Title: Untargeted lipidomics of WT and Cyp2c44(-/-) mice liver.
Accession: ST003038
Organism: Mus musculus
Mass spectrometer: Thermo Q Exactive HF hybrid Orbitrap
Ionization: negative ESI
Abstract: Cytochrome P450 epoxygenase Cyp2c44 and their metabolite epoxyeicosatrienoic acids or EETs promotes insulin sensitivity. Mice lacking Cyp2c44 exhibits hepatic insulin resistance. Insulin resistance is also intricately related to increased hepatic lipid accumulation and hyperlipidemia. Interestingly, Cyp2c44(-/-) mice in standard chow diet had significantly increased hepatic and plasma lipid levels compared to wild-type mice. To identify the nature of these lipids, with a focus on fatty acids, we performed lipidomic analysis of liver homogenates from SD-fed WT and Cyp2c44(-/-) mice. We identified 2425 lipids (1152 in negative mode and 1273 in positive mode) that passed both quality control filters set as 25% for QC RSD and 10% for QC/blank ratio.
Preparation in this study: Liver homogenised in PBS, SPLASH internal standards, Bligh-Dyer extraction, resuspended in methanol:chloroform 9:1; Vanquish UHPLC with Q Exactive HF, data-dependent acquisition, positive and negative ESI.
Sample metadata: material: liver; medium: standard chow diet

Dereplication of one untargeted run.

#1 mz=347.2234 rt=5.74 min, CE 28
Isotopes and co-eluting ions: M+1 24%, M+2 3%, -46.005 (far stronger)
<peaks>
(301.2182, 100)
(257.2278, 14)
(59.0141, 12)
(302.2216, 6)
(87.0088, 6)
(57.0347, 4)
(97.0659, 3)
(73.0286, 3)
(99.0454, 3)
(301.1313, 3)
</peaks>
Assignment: The ion is C21H31O4-. Likely class: Fatty Acyls.

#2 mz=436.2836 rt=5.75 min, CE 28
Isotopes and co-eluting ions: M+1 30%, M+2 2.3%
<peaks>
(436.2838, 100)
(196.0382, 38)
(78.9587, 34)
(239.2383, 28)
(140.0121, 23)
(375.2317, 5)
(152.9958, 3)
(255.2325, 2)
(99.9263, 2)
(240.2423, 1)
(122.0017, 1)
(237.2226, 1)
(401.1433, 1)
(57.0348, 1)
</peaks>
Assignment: The ion is C21H43NO6P-. Likely class: Glycerophospholipids.

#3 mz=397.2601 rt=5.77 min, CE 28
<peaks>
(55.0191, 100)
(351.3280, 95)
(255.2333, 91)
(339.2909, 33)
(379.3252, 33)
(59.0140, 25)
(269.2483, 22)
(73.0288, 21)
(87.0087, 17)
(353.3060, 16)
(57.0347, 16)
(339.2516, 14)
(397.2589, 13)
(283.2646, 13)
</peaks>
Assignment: C22H37O6-; most likely C22H38O6 as [M-H]-. No structure assigned.

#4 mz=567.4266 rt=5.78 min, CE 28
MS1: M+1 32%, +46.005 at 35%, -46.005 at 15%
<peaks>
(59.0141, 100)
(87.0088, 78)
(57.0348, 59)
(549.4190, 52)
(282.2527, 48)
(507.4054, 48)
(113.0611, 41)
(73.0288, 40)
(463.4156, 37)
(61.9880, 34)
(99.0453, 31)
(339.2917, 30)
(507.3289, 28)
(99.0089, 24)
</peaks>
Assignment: The ion is best explained as C33H59O7-.

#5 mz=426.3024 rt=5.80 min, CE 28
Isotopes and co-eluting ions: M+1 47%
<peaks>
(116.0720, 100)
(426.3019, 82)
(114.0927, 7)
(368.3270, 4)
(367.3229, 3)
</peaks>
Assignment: Lipid FA 22:6 amide of valine (C27H41NO3, [M-H]-); chains and positions are not fixed.

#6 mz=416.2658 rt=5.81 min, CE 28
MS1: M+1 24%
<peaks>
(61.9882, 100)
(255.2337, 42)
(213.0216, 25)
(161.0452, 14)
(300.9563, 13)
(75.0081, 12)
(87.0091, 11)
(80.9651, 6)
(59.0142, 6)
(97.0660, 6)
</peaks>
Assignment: The ion is best explained as C21H38NO7-.

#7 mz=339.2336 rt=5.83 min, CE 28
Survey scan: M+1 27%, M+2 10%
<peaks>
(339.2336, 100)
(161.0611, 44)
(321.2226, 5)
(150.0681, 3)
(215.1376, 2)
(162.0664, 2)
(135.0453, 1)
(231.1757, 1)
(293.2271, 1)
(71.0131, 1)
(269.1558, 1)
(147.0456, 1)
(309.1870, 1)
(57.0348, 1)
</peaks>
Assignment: C23H31O2-; most likely C23H32O2 as [M-H]-. No structure assigned.

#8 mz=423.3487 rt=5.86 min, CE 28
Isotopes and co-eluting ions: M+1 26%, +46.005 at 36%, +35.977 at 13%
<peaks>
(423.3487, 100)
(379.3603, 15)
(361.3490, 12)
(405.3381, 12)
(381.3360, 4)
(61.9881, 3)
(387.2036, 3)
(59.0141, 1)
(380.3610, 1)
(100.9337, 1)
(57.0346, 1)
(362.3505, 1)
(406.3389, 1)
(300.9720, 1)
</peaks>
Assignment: The ion is C26H47O4-.
